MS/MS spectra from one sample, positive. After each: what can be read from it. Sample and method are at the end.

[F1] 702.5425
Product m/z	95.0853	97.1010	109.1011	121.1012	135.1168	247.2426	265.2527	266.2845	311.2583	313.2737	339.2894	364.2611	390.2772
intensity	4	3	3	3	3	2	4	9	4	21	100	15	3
label	-	-	-	-	-	-	-	C18H36N+	-	C19H37O3+	C21H39O3+	C18H39NO4P+	-
Annotation: Ion C39H77NO7P+, likely [M+H]+ of C39H76NO7P; structure open. Likely class: Glycerophospholipids. Elutes at 1303 s.

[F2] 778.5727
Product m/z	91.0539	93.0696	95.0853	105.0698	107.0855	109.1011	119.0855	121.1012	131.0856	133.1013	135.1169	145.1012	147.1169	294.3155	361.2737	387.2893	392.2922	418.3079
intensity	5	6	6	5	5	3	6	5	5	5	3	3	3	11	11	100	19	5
label	C7H7+	C7H9+	C7H11+	C8H9+	C8H11+	-	C9H11+	C9H13+	C10H11+	C10H13+	-	-	-	C20H40N+	C23H37O3+	C25H39O3+	C20H43NO4P+	C22H45NO4P+
Annotation: Ion formula C45H81NO7P+; adduct and structure open. Elutes at 1310 s.

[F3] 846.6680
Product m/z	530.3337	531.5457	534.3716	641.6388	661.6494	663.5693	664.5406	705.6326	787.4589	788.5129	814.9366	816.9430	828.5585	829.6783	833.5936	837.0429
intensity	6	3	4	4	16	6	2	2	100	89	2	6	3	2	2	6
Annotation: No confident match or formula. Elutes at 1329 s.

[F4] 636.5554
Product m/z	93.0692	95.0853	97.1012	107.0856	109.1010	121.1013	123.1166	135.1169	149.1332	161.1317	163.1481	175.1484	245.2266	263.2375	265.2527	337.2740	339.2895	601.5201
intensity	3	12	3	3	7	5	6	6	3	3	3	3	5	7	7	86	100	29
label	-	C7H11+	-	-	C8H13+	C9H13+	C9H15+	C10H15+	-	-	-	-	C18H29+	C18H31O+	C18H33O+	C21H37O3+	C21H39O3+	C39H69O4+ (loss of H2O + NH3)
Annotation: Head-group and chain ions give diacylglycerol: DG 18:1_18:2, C39H70O5, [M+NH4]+. Elutes at 1342 s.

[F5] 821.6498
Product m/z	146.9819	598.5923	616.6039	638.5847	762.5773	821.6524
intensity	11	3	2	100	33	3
label	C2H5NaO4P+	-	-	C41H77NNaO2+	C43H82NNaO6P+ (loss of C3H9N)	C46H91N2NaO6P+ (precursor)
Annotation: Ion C46H91N2NaO6P+, likely [M+Na]+ of C46H91N2O6P; structure open. Likely class: Sphingolipids. Elutes at 1367 s.

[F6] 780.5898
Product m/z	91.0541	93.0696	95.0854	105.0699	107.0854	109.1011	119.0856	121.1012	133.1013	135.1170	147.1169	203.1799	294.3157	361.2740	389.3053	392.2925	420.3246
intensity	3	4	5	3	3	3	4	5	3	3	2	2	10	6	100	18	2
label	-	-	C7H11+	-	-	-	C9H11+	C9H13+	-	-	-	-	C20H40N+	C23H37O3+	C25H41O3+	C20H43NO4P+	-
Annotation: Ion formula C45H83NO7P+; adduct and structure open. Likely class: Glycerophospholipids. Elutes at 1369 s.

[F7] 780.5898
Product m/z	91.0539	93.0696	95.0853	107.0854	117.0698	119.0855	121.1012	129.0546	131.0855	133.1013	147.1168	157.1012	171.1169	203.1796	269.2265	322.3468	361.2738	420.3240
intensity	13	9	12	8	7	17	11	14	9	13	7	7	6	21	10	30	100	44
label	C7H7+	C7H9+	C7H11+	C8H11+	C9H9+	C9H11+	C9H13+	C6H9O3+	C10H11+	C10H13+	C11H15+	C12H13+	C13H15+	C15H23+	C20H29+	C22H44N+	C23H37O3+	C22H47NO4P+
Annotation: Ion formula C45H83NO7P+; adduct and structure open. Likely class: Glycerophospholipids. Elutes at 1379 s.

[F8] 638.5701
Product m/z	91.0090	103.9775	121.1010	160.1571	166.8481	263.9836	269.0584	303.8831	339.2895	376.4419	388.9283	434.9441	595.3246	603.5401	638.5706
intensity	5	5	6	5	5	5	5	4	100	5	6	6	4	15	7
label	-	-	C9H13+	-	-	-	-	-	C21H39O3+	-	-	-	-	-	C39H76NO5+ (precursor)
Annotation: Ion C39H76NO5+, likely [M+NH4]+ of C39H72O5; structure open. Likely class: Glycerolipids. Elutes at 1398 s.

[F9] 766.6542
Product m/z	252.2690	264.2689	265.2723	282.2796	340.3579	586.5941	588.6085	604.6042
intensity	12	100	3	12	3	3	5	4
label	C17H34N+	C18H34N+	-	C18H36NO+	-	-	C40H78NO+	-
Annotation: Ion C46H88NO7+, likely [M+H-H2O]+ of C46H89NO8; structure open. Elutes at 1408 s.

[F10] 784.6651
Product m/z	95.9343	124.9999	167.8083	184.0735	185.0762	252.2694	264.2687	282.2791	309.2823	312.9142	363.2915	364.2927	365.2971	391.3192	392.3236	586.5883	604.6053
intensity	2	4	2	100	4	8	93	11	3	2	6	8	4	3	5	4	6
label	-	-	-	-	-	C17H34N+	C18H34N+	C18H36NO+	-	-	-	-	-	-	-	-	-
Annotation: hexosylceramide; HexCer 18:1;O2/22:0; C46H89NO8; [M+H]+. Elutes at 1409 s.

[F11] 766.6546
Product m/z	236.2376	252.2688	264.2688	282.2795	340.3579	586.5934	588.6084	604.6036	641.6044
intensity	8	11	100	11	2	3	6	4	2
label	C16H30N+	C17H34N+	C18H34N+	C18H36NO+	-	-	C40H78NO+	-	-
Annotation: Ion C46H88NO7+, likely [M+H-H2O]+ of C46H89NO8; structure open. Elutes at 1417 s.

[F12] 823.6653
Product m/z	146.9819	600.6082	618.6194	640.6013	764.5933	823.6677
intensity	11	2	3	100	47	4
label	C2H5NaO4P+	-	-	-	C43H84NNaO6P+ (loss of C3H9N)	C46H93N2NaO6P+ (precursor)
Annotation: Ion C46H93N2NaO6P+, likely [M+Na]+ of C46H93N2O6P; structure open. Elutes at 1431 s.

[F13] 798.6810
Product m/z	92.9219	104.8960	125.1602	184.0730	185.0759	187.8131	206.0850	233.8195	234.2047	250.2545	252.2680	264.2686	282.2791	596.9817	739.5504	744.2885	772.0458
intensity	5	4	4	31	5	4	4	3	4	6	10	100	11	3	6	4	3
label	-	-	-	-	-	-	-	-	-	-	C17H34N+	C18H34N+	C18H36NO+	-	-	-	-
Annotation: HexCer 18:1;O2/23:0, C47H91NO8, [M+H]+; hexosylceramide by its class-specific fragments. Elutes at 1437 s.

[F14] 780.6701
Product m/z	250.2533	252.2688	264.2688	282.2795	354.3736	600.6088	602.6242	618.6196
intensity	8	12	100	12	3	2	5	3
label	C17H32N+	C17H34N+	C18H34N+	C18H36NO+	-	-	C41H80NO+	-
Annotation: Ion C47H90NO7+, likely [M+H-H2O]+ of C47H91NO8; structure open. Likely class: Sphingolipids. Elutes at 1438 s.

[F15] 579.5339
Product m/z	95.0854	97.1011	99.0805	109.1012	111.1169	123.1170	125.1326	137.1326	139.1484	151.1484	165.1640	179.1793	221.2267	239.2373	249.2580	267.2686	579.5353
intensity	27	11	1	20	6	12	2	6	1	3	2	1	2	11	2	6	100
label	C7H11+	C7H13+	-	C8H13+	C8H15+	C9H15+	C9H17+	C10H17+	-	C11H19+	C12H21+	-	C16H29+	C16H31O+	C18H33+	C18H35O+	C37H71O4+ (precursor)
Annotation: Ion formula C37H71O4+; adduct and structure open. Likely class: Glycerolipids. Elutes at 1445 s.

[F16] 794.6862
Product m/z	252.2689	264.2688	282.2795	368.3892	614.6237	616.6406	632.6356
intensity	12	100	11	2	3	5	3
label	C17H34N+	C18H34N+	C18H36NO+	-	-	C42H82NO+	-
Annotation: Ion C48H92NO7+, likely [M+H-H2O]+ of C48H93NO8; structure open. Likely class: Sphingolipids. Elutes at 1464 s.

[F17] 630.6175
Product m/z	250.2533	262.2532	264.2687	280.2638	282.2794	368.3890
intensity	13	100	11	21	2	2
label	C17H32N+	C18H32N+	C18H34N+	C18H34NO+	-	-
Annotation: Ion formula C42H80NO2+; adduct and structure open. Likely class: Fatty Acyls. Elutes at 1473 s.

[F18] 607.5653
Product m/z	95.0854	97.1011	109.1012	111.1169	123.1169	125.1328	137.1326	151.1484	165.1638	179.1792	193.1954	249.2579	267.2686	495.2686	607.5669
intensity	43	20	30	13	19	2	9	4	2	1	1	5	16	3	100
label	C7H11+	C7H13+	C8H13+	C8H15+	C9H15+	C9H17+	C10H17+	C11H19+	C12H21+	-	-	C18H33+	C18H35O+	-	C39H75O4+ (precursor)
Annotation: Ion formula C39H75O4+; adduct and structure open. Elutes at 1501 s.

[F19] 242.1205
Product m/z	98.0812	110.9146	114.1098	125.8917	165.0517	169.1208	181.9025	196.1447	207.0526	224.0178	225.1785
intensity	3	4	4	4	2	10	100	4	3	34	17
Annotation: No annotation. Elutes at 1520 s.

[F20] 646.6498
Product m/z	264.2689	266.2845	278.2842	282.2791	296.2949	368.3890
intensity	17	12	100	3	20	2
label	C18H34N+	C18H36N+	C19H36N+	-	C19H38NO+	-
Annotation: Ion formula C43H84NO2+; adduct and structure open. Likely class: Sphingolipids. Elutes at 1529 s.

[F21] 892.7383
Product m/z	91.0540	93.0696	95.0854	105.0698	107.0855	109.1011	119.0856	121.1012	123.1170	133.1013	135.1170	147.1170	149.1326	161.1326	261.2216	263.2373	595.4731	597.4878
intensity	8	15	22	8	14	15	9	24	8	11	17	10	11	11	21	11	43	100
label	C7H7+	C7H9+	C7H11+	C8H9+	C8H11+	C8H13+	C9H11+	C9H13+	C9H15+	C10H13+	C10H15+	C11H15+	C11H17+	C12H17+	C18H29O+	C18H31O+	C39H63O4+	C39H65O4+
Annotation: Level 3: TG 54:8 | C57H94O6 | [M+NH4]+. Elutes at 1554 s.

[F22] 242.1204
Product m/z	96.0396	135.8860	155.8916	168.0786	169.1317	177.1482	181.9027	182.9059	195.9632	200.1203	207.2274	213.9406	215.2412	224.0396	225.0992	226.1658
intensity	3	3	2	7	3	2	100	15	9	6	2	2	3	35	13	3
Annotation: No confident match or formula. Elutes at 1558 s.

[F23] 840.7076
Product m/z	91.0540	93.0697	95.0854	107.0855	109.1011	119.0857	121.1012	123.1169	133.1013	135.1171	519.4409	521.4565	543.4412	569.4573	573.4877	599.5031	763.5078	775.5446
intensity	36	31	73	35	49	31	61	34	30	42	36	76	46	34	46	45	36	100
label	C7H7+	C7H9+	C7H11+	C8H11+	C8H13+	C9H11+	C9H13+	C9H15+	C10H13+	C10H15+	C33H59O4+	C33H61O4+	C35H59O4+	C37H61O4+	C37H65O4+	C39H67O4+	-	-
Annotation: Lipid: TG 50:6 (C53H90O6, [M+NH4]+). Elutes at 1559 s.

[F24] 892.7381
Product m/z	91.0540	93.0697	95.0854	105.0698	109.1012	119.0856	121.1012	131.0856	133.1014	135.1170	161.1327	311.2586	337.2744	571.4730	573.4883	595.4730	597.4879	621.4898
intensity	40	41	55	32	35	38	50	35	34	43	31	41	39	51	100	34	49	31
label	C7H7+	C7H9+	C7H11+	C8H9+	C8H13+	C9H11+	C9H13+	C10H11+	C10H13+	C10H15+	C12H17+	C19H35O3+	C21H37O3+	C37H63O4+	C37H65O4+	C39H63O4+	C39H65O4+	C41H65O4+
Annotation: Level 3: TG 54:8 | C57H94O6 | [M+NH4]+. Elutes at 1568 s.

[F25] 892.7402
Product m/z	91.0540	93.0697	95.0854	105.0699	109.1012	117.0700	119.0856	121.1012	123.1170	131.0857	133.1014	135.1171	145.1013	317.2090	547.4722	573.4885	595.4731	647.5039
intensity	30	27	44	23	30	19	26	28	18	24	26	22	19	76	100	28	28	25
label	C7H7+	C7H9+	C7H11+	C8H9+	C8H13+	C9H9+	C9H11+	C9H13+	C9H15+	C10H11+	C10H13+	C10H15+	C11H13+	-	C35H63O4+	C37H65O4+	C39H63O4+	C43H67O4+
Annotation: [M+NH4]+ of TG 54:8, C57H94O6 (rule-based lipid annotation). Sum composition; the individual chains are not resolved. Elutes at 1577 s.

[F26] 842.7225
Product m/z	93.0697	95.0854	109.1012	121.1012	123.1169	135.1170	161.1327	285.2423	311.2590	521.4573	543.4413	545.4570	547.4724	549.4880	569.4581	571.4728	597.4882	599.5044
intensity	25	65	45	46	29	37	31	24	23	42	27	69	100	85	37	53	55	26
label	C7H9+	C7H11+	C8H13+	C9H13+	C9H15+	C10H15+	C12H17+	C17H33O3+	C19H35O3+	C33H61O4+	C35H59O4+	C35H61O4+	C35H63O4+	C35H65O4+	C37H61O4+	C37H63O4+	C39H65O4+	C39H67O4+
Annotation: Level 3: TG 50:5 | C53H92O6 | [M+NH4]+. Elutes at 1584 s.

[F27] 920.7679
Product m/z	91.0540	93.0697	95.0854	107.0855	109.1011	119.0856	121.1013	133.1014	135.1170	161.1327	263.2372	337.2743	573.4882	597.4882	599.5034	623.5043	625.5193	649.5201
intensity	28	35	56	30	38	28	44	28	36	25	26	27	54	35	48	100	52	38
label	C7H7+	C7H9+	C7H11+	C8H11+	C8H13+	C9H11+	C9H13+	C10H13+	C10H15+	C12H17+	C18H31O+	C21H37O3+	C37H65O4+	C39H65O4+	C39H67O4+	C41H67O4+	C41H69O4+	C43H69O4+
Annotation: Lipid: TG 56:8 (C59H98O6, [M+NH4]+). Only the total of carbons and double bonds is known. Elutes at 1590 s.

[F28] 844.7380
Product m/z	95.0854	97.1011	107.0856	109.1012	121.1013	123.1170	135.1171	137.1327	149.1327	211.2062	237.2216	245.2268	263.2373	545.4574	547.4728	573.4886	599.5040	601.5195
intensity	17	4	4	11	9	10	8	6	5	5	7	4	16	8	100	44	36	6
label	C7H11+	C7H13+	C8H11+	C8H13+	C9H13+	C9H15+	C10H15+	C10H17+	C11H17+	C14H27O+	C16H29O+	C18H29+	C18H31O+	C35H61O4+	C35H63O4+	C37H65O4+	C39H67O4+	C39H69O4+
Annotation: Level 3: TG 50:4 | C53H94O6 | [M+NH4]+. Elutes at 1598 s.

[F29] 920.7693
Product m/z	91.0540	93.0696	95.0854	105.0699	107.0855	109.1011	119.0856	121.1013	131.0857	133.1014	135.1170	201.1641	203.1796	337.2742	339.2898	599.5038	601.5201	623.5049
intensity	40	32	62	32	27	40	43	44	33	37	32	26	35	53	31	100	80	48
label	C7H7+	C7H9+	C7H11+	C8H9+	C8H11+	C8H13+	C9H11+	C9H13+	C10H11+	C10H13+	C10H15+	C15H21+	C15H23+	C21H37O3+	C21H39O3+	C39H67O4+	C39H69O4+	C41H67O4+
Annotation: Lipid: TG 56:8 (C59H98O6, [M+NH4]+). Sum composition; the individual chains are not resolved. Elutes at 1600 s.

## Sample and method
Species: Homo sapiens
Mass spectrometer: LTQ Velos ETD
Clinical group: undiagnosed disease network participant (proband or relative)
Material: blood plasma
Method: LC-MS/MS lipidomics, positive mode
Project: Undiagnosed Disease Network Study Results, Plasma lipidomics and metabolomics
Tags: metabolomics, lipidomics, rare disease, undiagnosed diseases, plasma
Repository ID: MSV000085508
